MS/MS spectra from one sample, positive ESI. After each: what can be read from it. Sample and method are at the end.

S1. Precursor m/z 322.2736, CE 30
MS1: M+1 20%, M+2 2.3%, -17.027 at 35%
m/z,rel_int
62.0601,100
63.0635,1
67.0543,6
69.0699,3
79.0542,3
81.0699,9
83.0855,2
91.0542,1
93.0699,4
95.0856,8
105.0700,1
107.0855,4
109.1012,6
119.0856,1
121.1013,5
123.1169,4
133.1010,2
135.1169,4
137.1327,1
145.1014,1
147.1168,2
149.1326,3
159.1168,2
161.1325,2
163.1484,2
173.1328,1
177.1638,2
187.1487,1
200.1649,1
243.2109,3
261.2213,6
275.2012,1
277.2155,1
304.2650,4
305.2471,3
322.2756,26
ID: The ion is C20H36NO2+. Likely class: Organonitrogen compounds. (p = 1.00). Retention time: 4.7 min.
Peaks: 322.2756: precursor | 261.2213: C18H29O+ | 121.1013: C9H13+ | 109.1012: C8H13+ | 95.0856: C7H11+ | 93.0699: C7H9+ | 81.0699: C6H9+ | 67.0543: C5H7+ | 62.0601: C2H8NO+

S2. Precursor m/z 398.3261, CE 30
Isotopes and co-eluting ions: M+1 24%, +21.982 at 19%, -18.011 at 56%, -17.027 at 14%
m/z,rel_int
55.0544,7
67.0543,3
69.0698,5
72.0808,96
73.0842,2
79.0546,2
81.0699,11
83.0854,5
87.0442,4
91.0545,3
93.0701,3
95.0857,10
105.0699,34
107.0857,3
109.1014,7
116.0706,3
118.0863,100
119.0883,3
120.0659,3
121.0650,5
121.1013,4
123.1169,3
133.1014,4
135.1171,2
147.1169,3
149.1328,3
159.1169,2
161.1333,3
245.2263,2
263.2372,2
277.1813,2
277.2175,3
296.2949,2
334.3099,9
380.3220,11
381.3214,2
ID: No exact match. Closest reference: 3-hydroxyheptadecanoyl valine, CCCCCCCCCCCCCCC(O)CC(=O)NC(C(=O)O)C(C)C ([M+H]+ 386.3265), shifted by +12.0000 (+C). So [M+H]+ of C23H43NO4. The scaffold is a hypothesis. Retention time: 4.8 min.
Peaks: 334.3099: C22H40NO+ | 263.2372: C18H31O+ | 161.1333: C12H17+ | 149.1328: C11H17+ | 147.1169: C11H15+ | 135.1171: C10H15+ | 133.1014: C10H13+ | 123.1169: C9H15+ | 121.1013: C9H13+ | 118.0863: C5H12NO2+ | 116.0706: C5H10NO2+ | 109.1014: C8H13+ | 107.0857: C8H11+ | 105.0699: C8H9+ | 95.0857: C7H11+ | 93.0701: C7H9+ | 91.0545: C7H7+ | 83.0854: C6H11+ | 81.0699: C6H9+ | 79.0546: C6H7+ | 72.0808: C4H10N+ | 69.0698: C5H9+ | 67.0543: C5H7+ | 55.0544: C4H7+

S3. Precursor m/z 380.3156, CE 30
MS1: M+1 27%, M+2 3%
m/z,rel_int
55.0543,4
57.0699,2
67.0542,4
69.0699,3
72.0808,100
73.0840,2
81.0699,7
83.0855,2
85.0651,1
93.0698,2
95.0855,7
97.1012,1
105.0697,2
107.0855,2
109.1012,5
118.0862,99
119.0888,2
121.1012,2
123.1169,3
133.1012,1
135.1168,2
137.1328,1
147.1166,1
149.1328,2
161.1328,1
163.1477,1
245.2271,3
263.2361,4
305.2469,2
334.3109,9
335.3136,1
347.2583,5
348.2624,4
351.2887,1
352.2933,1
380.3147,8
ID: C23H42NO3+; most likely C23H41NO3 as [M+H]+. No structure assigned. Likely class: Carboxylic acids and derivatives. (p = 0.97). Retention time: 4.8 min.
Peaks: 380.3147: precursor | 334.3109: C22H40NO+ | 118.0862: C5H12NO2+ | 109.1012: C8H13+ | 95.0855: C7H11+ | 81.0699: C6H9+ | 72.0808: C4H10N+ | 67.0542: C5H7+ | 55.0543: C4H7+

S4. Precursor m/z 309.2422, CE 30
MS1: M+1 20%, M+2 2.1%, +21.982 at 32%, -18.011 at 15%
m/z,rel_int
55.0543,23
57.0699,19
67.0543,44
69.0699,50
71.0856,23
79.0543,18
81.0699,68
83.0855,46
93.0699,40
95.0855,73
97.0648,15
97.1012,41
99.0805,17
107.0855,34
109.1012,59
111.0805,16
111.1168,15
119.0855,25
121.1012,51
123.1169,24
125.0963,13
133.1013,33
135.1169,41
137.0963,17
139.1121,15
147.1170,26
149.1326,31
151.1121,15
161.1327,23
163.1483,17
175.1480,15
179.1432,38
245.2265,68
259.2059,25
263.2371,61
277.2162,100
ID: The ion is C19H33O3+. Likely class: Fatty Acyls. (p = 0.99). Retention time: 4.8 min.
Peaks: 277.2162: C18H29O2+ | 263.2371: C18H31O+ | 259.2059: C18H27O+ | 245.2265: C18H29+ | 179.1432: C12H19O+ | 175.1480: C13H19+ | 163.1483: C12H19+ | 161.1327: C12H17+ | 151.1121: C10H15O+ | 149.1326: C11H17+ | 147.1170: C11H15+ | 139.1121: C9H15O+ | 137.0963: C9H13O+ | 135.1169: C10H15+ | 133.1013: C10H13+ | 125.0963: C8H13O+ | 123.1169: C9H15+ | 121.1012: C9H13+ | 119.0855: C9H11+ | 111.1168: C8H15+ | 111.0805: C7H11O+ | 109.1012: C8H13+ | 107.0855: C8H11+ | 99.0805: C6H11O+ | 97.1012: C7H13+ | 97.0648: C6H9O+ | 95.0855: C7H11+ | 93.0699: C7H9+ | 83.0855: C6H11+ | 81.0699: C6H9+ | 79.0543: C6H7+ | 71.0856: C5H11+ | 69.0699: C5H9+ | 67.0543: C5H7+ | 57.0699: C4H9+ | 55.0543: C4H7+

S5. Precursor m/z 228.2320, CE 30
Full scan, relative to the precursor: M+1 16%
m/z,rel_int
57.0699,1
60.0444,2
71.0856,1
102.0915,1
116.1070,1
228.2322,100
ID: C14H30NO+; most likely C14H29NO as [M+H]+. No structure assigned. (p = 0.99). Retention time: 4.8 min.
Peaks: 228.2322: precursor | 116.1070: C6H14NO+ | 102.0915: C5H12NO+ | 71.0856: C5H11+ | 60.0444: C2H6NO+ | 57.0699: C4H9+

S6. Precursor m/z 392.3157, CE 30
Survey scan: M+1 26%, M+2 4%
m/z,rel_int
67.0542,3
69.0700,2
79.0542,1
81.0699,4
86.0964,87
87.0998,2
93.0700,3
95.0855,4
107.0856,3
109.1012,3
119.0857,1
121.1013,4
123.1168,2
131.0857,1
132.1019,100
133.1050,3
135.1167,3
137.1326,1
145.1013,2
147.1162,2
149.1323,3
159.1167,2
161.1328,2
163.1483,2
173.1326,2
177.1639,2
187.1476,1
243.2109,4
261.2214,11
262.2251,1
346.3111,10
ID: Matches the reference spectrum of FA 18:3 amide of leucine: C24H41NO3, ion [M+H]+. Double-bond position and branching are not determined. Compound class: N-acyl amide. Retention time: 4.7 min.
Peaks: 346.3111: C23H40NO+ | 261.2214: C18H29O+ | 243.2109: C18H27+ | 187.1476: C14H19+ | 177.1639: C13H21+ | 173.1326: C13H17+ | 163.1483: C12H19+ | 161.1328: C12H17+ | 159.1167: C12H15+ | 149.1323: C11H17+ | 147.1162: C11H15+ | 145.1013: C11H13+ | 137.1326: C10H17+ | 135.1167: C10H15+ | 132.1019: C6H14NO2+ | 131.0857: C10H11+ | 123.1168: C9H15+ | 121.1013: C9H13+ | 119.0857: C9H11+ | 109.1012: C8H13+ | 107.0856: C8H11+ | 95.0855: C7H11+ | 93.0700: C7H9+ | 86.0964: C5H12N+ | 81.0699: C6H9+ | 79.0542: C6H7+

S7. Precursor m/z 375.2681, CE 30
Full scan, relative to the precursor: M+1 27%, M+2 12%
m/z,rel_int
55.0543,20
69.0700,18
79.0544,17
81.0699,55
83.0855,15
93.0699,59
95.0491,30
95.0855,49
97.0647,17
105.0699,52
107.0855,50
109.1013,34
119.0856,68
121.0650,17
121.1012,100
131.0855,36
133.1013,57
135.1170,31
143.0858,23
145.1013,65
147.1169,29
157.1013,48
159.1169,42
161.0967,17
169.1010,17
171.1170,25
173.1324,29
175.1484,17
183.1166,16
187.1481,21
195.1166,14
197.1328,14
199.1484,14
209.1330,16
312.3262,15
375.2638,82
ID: No confident match or formula. Retention time: 4.8 min.

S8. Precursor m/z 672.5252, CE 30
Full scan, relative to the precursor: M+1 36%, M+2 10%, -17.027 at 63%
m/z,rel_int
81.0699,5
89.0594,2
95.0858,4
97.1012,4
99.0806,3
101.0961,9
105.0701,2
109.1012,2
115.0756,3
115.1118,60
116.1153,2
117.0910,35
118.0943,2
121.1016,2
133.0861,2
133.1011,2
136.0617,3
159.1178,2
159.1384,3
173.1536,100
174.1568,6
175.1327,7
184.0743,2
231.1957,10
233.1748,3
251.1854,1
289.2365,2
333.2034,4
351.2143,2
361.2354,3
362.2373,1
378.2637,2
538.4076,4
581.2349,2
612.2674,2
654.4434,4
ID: C34H74NO11+; most likely C34H70O11 as [M+NH4]+. No structure assigned. Likely class: Organooxygen compounds. (p = 0.94). Retention time: 4.7 min.
Candidates for C34H70O11 [M+NH4]+, with the chance of each: CCCCOC(C)COC(C)COC(C)COC(C)COC(C)COC(C)COC(C)COC(C)COC(C)COC(C)CO (0.15) | CCCCOCC(C)OCC(C)OCC(C)OCC(C)OCC(C)OCC(C)OCC(C)OCC(C)OCC(C)OCC(C)O (in silico) (0.12) | none of these (0.73)
Peaks: 231.1957: C13H27O3+ | 175.1327: C9H19O3+ | 173.1536: C10H21O2+ | 117.0910: C6H13O2+ | 115.1118: C7H15O+ | 101.0961: C6H13O+ | 81.0699: C6H9+

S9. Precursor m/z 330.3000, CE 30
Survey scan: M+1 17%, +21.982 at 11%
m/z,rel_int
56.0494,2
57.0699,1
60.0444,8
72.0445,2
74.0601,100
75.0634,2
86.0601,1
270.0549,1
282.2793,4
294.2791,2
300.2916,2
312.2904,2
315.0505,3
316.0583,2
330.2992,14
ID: The ion is C19H40NO3+. (p = 1.00). Retention time: 4.8 min.
Peaks: 330.2992: precursor | 282.2793: C18H36NO+ | 74.0601: C3H8NO+ | 60.0444: C2H6NO+

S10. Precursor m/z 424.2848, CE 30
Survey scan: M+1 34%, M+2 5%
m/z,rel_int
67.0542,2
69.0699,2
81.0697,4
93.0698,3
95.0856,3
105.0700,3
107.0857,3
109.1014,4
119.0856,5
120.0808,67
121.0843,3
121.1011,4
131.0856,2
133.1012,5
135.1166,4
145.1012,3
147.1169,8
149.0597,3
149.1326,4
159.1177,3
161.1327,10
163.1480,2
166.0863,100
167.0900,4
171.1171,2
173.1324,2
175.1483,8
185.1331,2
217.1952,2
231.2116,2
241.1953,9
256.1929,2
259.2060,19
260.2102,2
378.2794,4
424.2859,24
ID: C27H38NO3+; most likely C27H37NO3 as [M+H]+. No structure assigned. Likely class: Carboxylic acids and derivatives. (p = 0.95). Retention time: 4.7 min.
Peaks: 424.2859: precursor | 259.2060: C18H27O+ | 241.1953: C18H25+ | 175.1483: C13H19+ | 166.0863: C9H12NO2+ | 161.1327: C12H17+ | 149.1326: C11H17+ | 147.1169: C11H15+ | 135.1166: C10H15+ | 133.1012: C10H13+ | 120.0808: C8H10N+ | 119.0856: C9H11+

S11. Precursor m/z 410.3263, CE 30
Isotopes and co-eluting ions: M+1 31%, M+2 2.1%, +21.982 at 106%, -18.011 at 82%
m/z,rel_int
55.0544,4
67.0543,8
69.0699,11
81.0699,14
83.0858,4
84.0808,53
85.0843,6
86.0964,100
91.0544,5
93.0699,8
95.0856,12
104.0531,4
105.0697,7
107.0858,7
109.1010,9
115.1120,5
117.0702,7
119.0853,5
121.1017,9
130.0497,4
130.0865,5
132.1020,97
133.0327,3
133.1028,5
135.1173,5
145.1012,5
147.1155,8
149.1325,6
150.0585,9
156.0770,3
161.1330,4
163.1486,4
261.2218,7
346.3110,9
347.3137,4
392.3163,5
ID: C24H44NO4+; most likely C24H43NO4 as [M+H]+. No structure assigned. Likely class: Carboxylic acids and derivatives. (p = 0.98). Retention time: 4.7 min.
Peaks: 392.3163: C24H42NO3+ | 346.3110: C23H40NO+ | 261.2218: C18H29O+ | 149.1325: C11H17+ | 145.1012: C11H13+ | 135.1173: C10H15+ | 132.1020: C6H14NO2+ | 130.0865: C6H12NO2+ | 130.0497: C5H8NO3+ | 121.1017: C9H13+ | 119.0853: C9H11+ | 117.0702: C9H9+ | 115.1120: C7H15O+ | 109.1010: C8H13+ | 107.0858: C8H11+ | 105.0697: C8H9+ | 95.0856: C7H11+ | 93.0699: C7H9+ | 91.0544: C7H7+ | 86.0964: C5H12N+ | 84.0808: C5H10N+ | 83.0858: C6H11+ | 81.0699: C6H9+ | 69.0699: C5H9+ | 67.0543: C5H7+

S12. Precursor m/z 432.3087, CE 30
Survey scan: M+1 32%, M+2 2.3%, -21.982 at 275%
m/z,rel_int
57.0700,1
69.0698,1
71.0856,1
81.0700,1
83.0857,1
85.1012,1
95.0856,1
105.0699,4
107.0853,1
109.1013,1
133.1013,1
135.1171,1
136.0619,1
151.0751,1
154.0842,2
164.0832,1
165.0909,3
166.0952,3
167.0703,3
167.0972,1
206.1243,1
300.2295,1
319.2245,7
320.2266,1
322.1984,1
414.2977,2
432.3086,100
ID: C24H43NNaO4+; most likely C24H43NO4 as [M+Na]+. No structure assigned. Likely class: Carboxylic acids and derivatives. This ion alone may not settle the call. (p = 0.91). Retention time: 4.7 min.
Peaks: 432.3086: precursor | 414.2977: C24H41NNaO3+ | 322.1984: C16H29NNaO4+ | 319.2245: C18H32NaO3+ | 300.2295: C18H31NNaO+ | 167.0703: C9H11O3+ | 165.0909: C10H13O2+ | 154.0842: C6H13NNaO2+ | 151.0751: C9H11O2+ | 135.1171: C10H15+ | 133.1013: C10H13+ | 109.1013: C8H13+ | 107.0853: C8H11+ | 105.0699: C8H9+ | 95.0856: C7H11+ | 85.1012: C6H13+ | 83.0857: C6H11+ | 81.0700: C6H9+ | 71.0856: C5H11+ | 69.0698: C5H9+ | 57.0700: C4H9+

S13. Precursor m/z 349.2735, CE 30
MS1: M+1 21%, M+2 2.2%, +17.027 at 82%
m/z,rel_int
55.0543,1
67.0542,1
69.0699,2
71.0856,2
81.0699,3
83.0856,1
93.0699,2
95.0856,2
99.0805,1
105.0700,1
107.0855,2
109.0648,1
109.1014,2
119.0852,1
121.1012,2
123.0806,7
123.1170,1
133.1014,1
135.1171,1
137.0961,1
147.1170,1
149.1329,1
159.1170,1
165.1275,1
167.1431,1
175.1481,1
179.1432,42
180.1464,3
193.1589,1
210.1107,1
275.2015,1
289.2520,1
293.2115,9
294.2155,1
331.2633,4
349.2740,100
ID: The ion is C22H37O3+. (p = 1.00). Retention time: 4.8 min.
Peaks: 349.2740: precursor | 331.2633: C22H35O2+ | 293.2115: C18H29O3+ | 179.1432: C12H19O+ | 123.0806: C8H11O+ | 121.1012: C9H13+ | 95.0856: C7H11+ | 93.0699: C7H9+ | 81.0699: C6H9+ | 71.0856: C5H11+ | 69.0699: C5H9+

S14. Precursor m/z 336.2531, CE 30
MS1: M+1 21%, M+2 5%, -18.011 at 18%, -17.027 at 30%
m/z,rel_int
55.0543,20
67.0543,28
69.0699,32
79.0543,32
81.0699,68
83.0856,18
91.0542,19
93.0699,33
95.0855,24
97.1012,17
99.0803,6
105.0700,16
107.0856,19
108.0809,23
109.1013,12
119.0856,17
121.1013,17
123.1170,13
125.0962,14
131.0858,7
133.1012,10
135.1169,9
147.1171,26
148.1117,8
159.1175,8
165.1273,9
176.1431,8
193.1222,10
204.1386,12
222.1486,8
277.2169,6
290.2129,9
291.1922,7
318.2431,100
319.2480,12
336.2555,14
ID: The ion is C20H34NO3+. (p = 1.00). Retention time: 4.8 min.
Peaks: 336.2555: precursor | 318.2431: C20H32NO2+ | 277.2169: C18H29O2+ | 222.1486: C13H20NO2+ | 204.1386: C13H18NO+ | 193.1222: C12H17O2+ | 176.1431: C12H18N+ | 165.1273: C11H17O+ | 159.1175: C12H15+ | 148.1117: C10H14N+ | 147.1171: C11H15+ | 135.1169: C10H15+ | 133.1012: C10H13+ | 131.0858: C10H11+ | 125.0962: C8H13O+ | 123.1170: C9H15+ | 121.1013: C9H13+ | 119.0856: C9H11+ | 109.1013: C8H13+ | 108.0809: C7H10N+ | 107.0856: C8H11+ | 105.0700: C8H9+ | 99.0803: C6H11O+ | 97.1012: C7H13+ | 95.0855: C7H11+ | 93.0699: C7H9+ | 91.0542: C7H7+ | 83.0856: C6H11+ | 81.0699: C6H9+ | 79.0543: C6H7+ | 69.0699: C5H9+ | 67.0543: C5H7+ | 55.0543: C4H7+

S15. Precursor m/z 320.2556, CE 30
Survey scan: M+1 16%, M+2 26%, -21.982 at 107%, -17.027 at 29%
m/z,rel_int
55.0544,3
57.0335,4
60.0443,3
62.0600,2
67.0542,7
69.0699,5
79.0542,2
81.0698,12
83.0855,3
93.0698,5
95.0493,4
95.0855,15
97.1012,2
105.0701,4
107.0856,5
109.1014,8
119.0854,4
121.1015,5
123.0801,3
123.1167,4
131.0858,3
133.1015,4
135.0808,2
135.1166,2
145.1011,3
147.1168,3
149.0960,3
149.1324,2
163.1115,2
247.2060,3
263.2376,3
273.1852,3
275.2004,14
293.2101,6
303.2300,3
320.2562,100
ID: The ion is C18H35NNaO2+. This ion alone may not settle the call. (p = 0.98). Retention time: 4.7 min.
Peaks: 320.2562: precursor | 303.2300: C18H32NaO2+ | 263.2376: C18H31O+ | 247.2060: C17H27O+ | 163.1115: C11H15O+ | 149.1324: C11H17+ | 149.0960: C10H13O+ | 147.1168: C11H15+ | 145.1011: C11H13+ | 135.1166: C10H15+ | 135.0808: C9H11O+ | 133.1015: C10H13+ | 131.0858: C10H11+ | 123.1167: C9H15+ | 123.0801: C8H11O+ | 121.1015: C9H13+ | 119.0854: C9H11+ | 109.1014: C8H13+ | 107.0856: C8H11+ | 105.0701: C8H9+ | 97.1012: C7H13+ | 95.0855: C7H11+ | 95.0493: C6H7O+ | 93.0698: C7H9+ | 83.0855: C6H11+ | 81.0698: C6H9+ | 79.0542: C6H7+ | 69.0699: C5H9+ | 67.0542: C5H7+ | 62.0600: C2H8NO+ | 60.0443: C2H6NO+ | 57.0335: C3H5O+ | 55.0544: C4H7+

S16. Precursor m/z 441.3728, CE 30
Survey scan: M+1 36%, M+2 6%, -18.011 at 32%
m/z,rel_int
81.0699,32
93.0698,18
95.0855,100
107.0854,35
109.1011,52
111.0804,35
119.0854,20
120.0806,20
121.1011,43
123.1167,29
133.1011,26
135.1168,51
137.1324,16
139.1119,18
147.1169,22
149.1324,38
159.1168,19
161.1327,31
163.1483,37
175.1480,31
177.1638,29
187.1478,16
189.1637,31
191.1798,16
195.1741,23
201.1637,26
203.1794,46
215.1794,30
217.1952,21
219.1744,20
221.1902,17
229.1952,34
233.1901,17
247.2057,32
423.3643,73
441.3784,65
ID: [M+H]+, C30H48O2, C1CC2(C)C(CC=C3C4CC(C)(C)C=CC4(C)CCC32C)C2(C)CCC(O)C(C)(CO)C12, Soyaspongenol C [level 2] Stereochemistry is not determined. (Lipids and lipid-like molecules > Prenol lipids). Retention time: 4.8 min.
Peaks: 247.2057: C17H27O+ | 233.1901: C16H25O+ | 229.1952: C17H25+ | 221.1902: C15H25O+ | 219.1744: C15H23O+ | 217.1952: C16H25+ | 215.1794: C16H23+ | 203.1794: C15H23+ | 201.1637: C15H21+ | 191.1798: C14H23+ | 189.1637: C14H21+ | 187.1478: C14H19+ | 177.1638: C13H21+ | 175.1480: C13H19+ | 163.1483: C12H19+ | 161.1327: C12H17+ | 159.1168: C12H15+ | 149.1324: C11H17+ | 147.1169: C11H15+ | 137.1324: C10H17+ | 135.1168: C10H15+ | 133.1011: C10H13+ | 123.1167: C9H15+ | 121.1011: C9H13+ | 119.0854: C9H11+ | 111.0804: C7H11O+ | 109.1011: C8H13+ | 107.0854: C8H11+ | 95.0855: C7H11+ | 93.0698: C7H9+ | 81.0699: C6H9+

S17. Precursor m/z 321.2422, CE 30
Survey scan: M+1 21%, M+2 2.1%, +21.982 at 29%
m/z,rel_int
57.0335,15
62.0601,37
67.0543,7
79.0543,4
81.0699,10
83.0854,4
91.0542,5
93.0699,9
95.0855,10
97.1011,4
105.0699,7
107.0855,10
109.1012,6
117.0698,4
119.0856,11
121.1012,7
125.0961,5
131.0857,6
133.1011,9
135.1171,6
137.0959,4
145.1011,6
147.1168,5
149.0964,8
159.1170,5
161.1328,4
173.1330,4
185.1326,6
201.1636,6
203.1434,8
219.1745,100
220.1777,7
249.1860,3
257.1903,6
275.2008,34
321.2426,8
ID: The ion is C20H33O3+. (p = 0.99). Retention time: 4.8 min.
Peaks: 321.2426: precursor | 275.2008: C18H27O2+ | 257.1903: C18H25O+ | 219.1745: C15H23O+ | 203.1434: C14H19O+ | 201.1636: C15H21+ | 173.1330: C13H17+ | 161.1328: C12H17+ | 159.1170: C12H15+ | 149.0964: C10H13O+ | 147.1168: C11H15+ | 145.1011: C11H13+ | 135.1171: C10H15+ | 133.1011: C10H13+ | 131.0857: C10H11+ | 125.0961: C8H13O+ | 121.1012: C9H13+ | 119.0856: C9H11+ | 109.1012: C8H13+ | 107.0855: C8H11+ | 105.0699: C8H9+ | 97.1011: C7H13+ | 95.0855: C7H11+ | 93.0699: C7H9+ | 91.0542: C7H7+ | 81.0699: C6H9+ | 79.0543: C6H7+ | 67.0543: C5H7+ | 57.0335: C3H5O+

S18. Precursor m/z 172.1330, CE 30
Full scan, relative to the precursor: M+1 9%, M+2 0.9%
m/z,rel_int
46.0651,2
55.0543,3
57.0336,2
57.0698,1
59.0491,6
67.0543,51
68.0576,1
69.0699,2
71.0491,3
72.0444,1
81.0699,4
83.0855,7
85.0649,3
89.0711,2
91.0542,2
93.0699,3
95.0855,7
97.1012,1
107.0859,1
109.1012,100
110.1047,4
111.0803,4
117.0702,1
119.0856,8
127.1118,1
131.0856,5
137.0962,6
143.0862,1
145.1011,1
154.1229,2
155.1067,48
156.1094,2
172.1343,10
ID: The ion is C9H18NO2+. (p = 1.00). Retention time: 4.8 min.
Peaks: 172.1343: precursor | 155.1067: C9H15O2+ | 137.0962: C9H13O+ | 119.0856: C9H11+ | 109.1012: C8H13+ | 95.0855: C7H11+ | 83.0855: C6H11+ | 67.0543: C5H7+ | 59.0491: C3H7O+

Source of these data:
Organism: Medicago sativa (alfalfa silage)
Instrument: Thermo Orbitrap Exploris 120
Sample: method: positive mode; material: alfalfa silage; treatment: Lactiplantibacillus plantarum BX62 inoculation; chromatography: Reversed phase; Phenomenex Kinetex HILIC (50 x 2.1 mm, 2.6 μm); sample source: BX62 Silage
Data set: Silage-derived flavonoids reprogram rumen microbiota to improve milk fat synthesis via rumen-mammary gland axis
Repository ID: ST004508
